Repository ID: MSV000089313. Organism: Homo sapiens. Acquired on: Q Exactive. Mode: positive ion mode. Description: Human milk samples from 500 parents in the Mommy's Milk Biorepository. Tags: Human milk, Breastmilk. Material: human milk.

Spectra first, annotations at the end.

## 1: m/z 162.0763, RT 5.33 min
57.070,34  60.045,26  61.029,25  70.066,86[C4H8N+ (loss of C2H4O4)]  72.045,51[C3H6NO+ (loss of C3H6O3)]  73.029,699[C3H5O2+ (loss of C3H7NO2)]  74.060,49[C3H8NO+ (loss of C3H4O3)]  85.029,53[C4H5O2+ (loss of C2H7NO2)]  88.076,60[C4H10NO+ (loss of C2H2O3)]  91.039,30  96.044,56[C5H6NO+ (loss of CH6O3)]  105.034,64  105.070,59  116.071,999[C5H10NO2+ (loss of CH2O2)]  117.074,55  117.980,27  126.055,34  133.101,29  134.081,57[C5H12NO3+ (loss of CO)]  144.066,184[C6H10NO3+ (loss of H2O)]  145.049,26  162.076,78[C6H12NO4+ precursor]
## 2: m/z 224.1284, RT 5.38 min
58.066,106[C3H8N+]  60.081,69[C3H10N+]  79.055,111[C6H7+]  81.070,41[C6H9+]  91.054,45[C7H7+]  93.070,308[C7H9+]  113.964,74  117.980,45  119.049,49[C8H7O+]  121.065,217[C8H9O+]  137.964,70  141.958,62  143.959,41  155.975,119  156.983,40  159.969,58  161.970,53  165.055,511[C9H9O3+ (loss of C3H9N)]  177.957,78  184.058,50  200.972,78  224.128,999[C12H18NO3+ precursor]
## 3: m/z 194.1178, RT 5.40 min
58.066,100[C3H8N+]  59.050,32[C3H7O+]  60.056,21  77.028,23  85.112,22  89.060,134  107.049,28[C7H7O+ (loss of C4H9NO)]  120.081,34[C8H10N+ (loss of C3H6O2)]  130.017,26  130.074,24  131.850,24  135.044,369[C8H7O2+ (loss of C3H9N)]  135.117,86[C10H15+ (loss of CHNO2)]  136.048,38  140.817,23  149.962,29  176.107,30[C11H14NO+ (loss of H2O)]  194.118,999[C11H16NO2+ precursor]
## 4: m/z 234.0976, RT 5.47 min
67.894,34  73.029,999[C3H5O2+]  74.032,57  81.034,34  103.044,28  111.044,31  155.070,57[C8H11O3+ (loss of CH5NO3)]  173.081,43[C8H13O4+ (loss of CH3NO2)]  176.828,36  188.092,587[C8H14NO4+ (loss of CH2O2)]  217.098,52  217.107,117  234.097,263[C9H16NO6+ precursor]
## 5: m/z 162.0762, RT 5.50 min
59.065,36  60.045,39  61.029,31  70.065,155[C4H8N+ (loss of C2H4O4)]  72.045,72[C3H6NO+ (loss of C3H6O3)]  73.029,979[C3H5O2+ (loss of C3H7NO2)]  73.877,31  74.032,41  85.029,64[C4H5O2+ (loss of C2H7NO2)]  87.071,28  88.076,35  96.044,70[C5H6NO+ (loss of CH6O3)]  97.028,37  105.034,501  116.071,999[C5H10NO2+ (loss of CH2O2)]  117.074,45  126.055,44[C6H8NO2+ (loss of 2 H2O)]  128.080,30  134.081,75[C5H12NO3+ (loss of CO)]  140.997,32  144.066,202[C6H10NO3+ (loss of H2O)]  162.076,165[C6H12NO4+ precursor]
## 6: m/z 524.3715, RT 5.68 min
60.081,63[C3H10N+]  74.038,53  77.017,49  86.089,56  86.097,148[C5H12N+]  88.039,77[C3H6NO2+]  104.107,999[C5H14NO+]  105.111,63  115.891,54  116.129,50  125.000,82[C2H6O4P+]  184.073,881[C5H15NO4P+]  219.754,53  245.014,56  247.064,56  285.243,47[C17H33O3+]  319.884,55  341.305,80[C21H41O3+]  357.160,68  357.180,57  393.854,49  409.244,56
## 7: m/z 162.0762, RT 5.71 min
60.045,35  61.029,51[C2H5O2+]  70.066,103[C4H8N+ (loss of C2H4O4)]  72.045,54[C3H6NO+ (loss of C3H6O3)]  73.029,741[C3H5O2+ (loss of C3H7NO2)]  74.032,38  74.060,27  85.029,62[C4H5O2+ (loss of C2H7NO2)]  85.060,22  86.024,31  88.076,71[C4H10NO+ (loss of C2H2O3)]  89.060,40[C4H9O2+ (loss of C2H3NO2)]  91.893,27  96.044,45[C5H6NO+ (loss of CH6O3)]  97.029,26  105.034,37  116.071,999[C5H10NO2+ (loss of CH2O2)]  117.074,66  126.055,23  134.081,52[C5H12NO3+ (loss of CO)]  144.065,125[C6H10NO3+ (loss of H2O)]  162.076,78[C6H12NO4+ precursor]
## 8: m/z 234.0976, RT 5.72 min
50.007,21  73.029,999[C3H5O2+]  74.032,30  98.919,29  101.060,49[C5H9O2+]  111.044,40[C6H7O2+]  116.071,50[C5H10NO2+]  173.081,49[C8H13O4+ (loss of CH3NO2)]  188.092,504[C8H14NO4+ (loss of CH2O2)]  189.095,41  206.810,25  216.102,26  217.107,72  234.098,230[C9H16NO6+ precursor]
## 9: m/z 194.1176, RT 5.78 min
58.066,158[C3H8N+]  59.050,69[C3H7O+]  60.045,35[C2H6NO+]  60.913,24  73.029,50[C3H5O2+]  89.060,305  107.024,29  107.070,32  107.085,32[C8H11+ (loss of C3H5NO2)]  115.100,29  131.951,35  133.086,83  135.044,450[C8H7O2+ (loss of C3H9N)]  135.117,112[C10H15+ (loss of CHNO2)]  136.047,39  149.060,59[C9H9O2+ (loss of C2H7N)]  153.100,30  163.967,29  178.086,39[C10H12NO2+ (loss of CH4)]  194.118,999[C11H16NO2+ precursor]
## 10: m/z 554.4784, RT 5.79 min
55.055,81[C4H7+]  57.034,109[C3H5O+]  57.070,284[C4H9+]  67.055,138[C5H7+]  69.070,104[C5H9+]  71.086,138[C5H11+]  81.070,283[C6H9+]  83.086,154[C6H11+]  85.101,121[C6H13+]  89.060,792  90.977,97  95.086,383[C7H11+]  109.101,228[C8H13+]  133.086,379  177.112,84  257.211,999[C15H29O3+]  258.215,106  264.269,100[C18H34N+]  337.274,410[C21H37O3+]  338.277,90  371.228,68  519.442,78[C33H59O4+ (loss of H2O + NH3)]
## 11: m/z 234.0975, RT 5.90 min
57.070,26  73.029,999[C3H5O2+]  92.862,27  101.979,24  109.068,26  111.044,49[C6H7O2+]  116.071,35  122.894,28  124.167,21  173.081,28  188.092,525[C8H14NO4+ (loss of CH2O2)]  189.095,42  217.097,55  217.107,51  234.097,256[C9H16NO6+ precursor]
## 12: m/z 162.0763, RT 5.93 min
55.055,23  60.045,32  61.029,27  69.034,28  70.066,103[C4H8N+ (loss of C2H4O4)]  72.045,75[C3H6NO+ (loss of C3H6O3)]  73.029,999[C3H5O2+ (loss of C3H7NO2)]  77.096,25  85.029,70[C4H5O2+ (loss of C2H7NO2)]  89.943,23  91.890,35  96.044,32  97.029,54[C5H5O2+ (loss of CH7NO2)]  97.931,25  102.091,22  105.034,25  116.071,907[C5H10NO2+ (loss of CH2O2)]  117.074,30  134.081,35  144.066,152[C6H10NO3+ (loss of H2O)]  147.065,26  162.076,121[C6H12NO4+ precursor]

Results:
1 (162.0763): Ion formula C6H12NO4+; adduct and structure open. Estimated probability 1.00.
2 (224.1284): Ion formula C12H18NO3+; adduct and structure open. Estimated probability 1.00.
3 (194.1178): Ion formula C11H16NO2+; adduct and structure open.
Candidates, with the chance of each: (3-carboxyphenyl)methyl-trimethylazanium, C[N+](C)(C)Cc1cccc(C(=O)O)c1 as [M]+ 0.22; (4-carboxyphenyl)methyl-trimethylazanium, C[N+](C)(C)Cc1ccc(C(=O)O)cc1 as [M]+ 0.17; 1,3-Benzodioxolylbutanamine, CCC(N)Cc1ccc2c(c1)OCO2 as [M+H]+ 0.11; C[N+](C)(C)CC(=O)c1ccc(O)cc1 as [M]+ (in silico) 0.03; other 0.47
4 (234.0976): Ion formula C9H16NO6+; adduct and structure open. Estimated probability 0.97.
Candidates for C9H15NO6 [M+H]+, with the chance of each: 2-[bis(2-formyloxyethyl)amino]ethyl formate, O=COCCN(CCOC=O)CCOC=O 0.17; 2-[(1-carboxy-2-methylpropyl)amino]butanedioic acid, CC(C)C(NC(CC(=O)O)C(=O)O)C(=O)O 0.04; 2-[[(1S)-1-carboxyethyl]amino]hexanedioic acid, CC(NC(CCCC(=O)O)C(=O)O)C(=O)O 0.03; other 0.76
5 (162.0762): Ion formula C6H12NO4+; adduct and structure open.
6 (524.3715): [M+H]+ of LPC 18:0, C26H54NO7P (rule-based lipid annotation). Branching and the place of the chain on the backbone are not determined.
7 (162.0762): Ion formula C6H12NO4+; adduct and structure open.
8 (234.0976): Ion formula C9H16NO6+; adduct and structure open. Class: Carboxylic acids and derivatives. Estimated probability 0.99.
Candidates for C9H15NO6 [M+H]+, with the chance of each: 2-[bis(2-formyloxyethyl)amino]ethyl formate, O=COCCN(CCOC=O)CCOC=O 0.42; 3-[bis(2-formyloxyethyl)amino]propanoic acid, O=COCCN(CCOC=O)CCC(=O)O 0.05; 3-[bis(2-carboxyethyl)amino]propanoic acid, O=C(O)CCN(CCC(=O)O)CCC(=O)O 0.04; other 0.49
9 (194.1176): Ion formula C11H16NO2+; adduct and structure open. Estimated probability 0.99.
Candidates, with the chance of each: (3-carboxyphenyl)methyl-trimethylazanium, C[N+](C)(C)Cc1cccc(C(=O)O)c1 as [M]+ 0.22; (4-carboxyphenyl)methyl-trimethylazanium, C[N+](C)(C)Cc1ccc(C(=O)O)cc1 as [M]+ 0.17; 1,3-Benzodioxolylbutanamine, CCC(N)Cc1ccc2c(c1)OCO2 as [M+H]+ 0.11; C[N+](C)(C)CC(=O)c1ccc(O)cc1 as [M]+ (in silico) 0.03; other 0.47
10 (554.4784): Fragments are those of a diacylglycerol. Mass fits DG 12:0_18:2, C33H60O5, as [M+NH4]+. Double-bond positions are not determined.
11 (234.0975): Ion formula C9H16NO6+; adduct and structure open. Class: Carboxylic acids and derivatives. Estimated probability 0.99.
Candidates for C9H15NO6 [M+H]+, with the chance of each: 2-[bis(2-formyloxyethyl)amino]ethyl formate, O=COCCN(CCOC=O)CCOC=O 0.42; 3-[bis(2-formyloxyethyl)amino]propanoic acid, O=COCCN(CCOC=O)CCC(=O)O 0.05; 3-[bis(2-carboxyethyl)amino]propanoic acid, O=C(O)CCN(CCC(=O)O)CCC(=O)O 0.04; other 0.49
12 (162.0763): Ion formula C6H12NO4+; adduct and structure open.
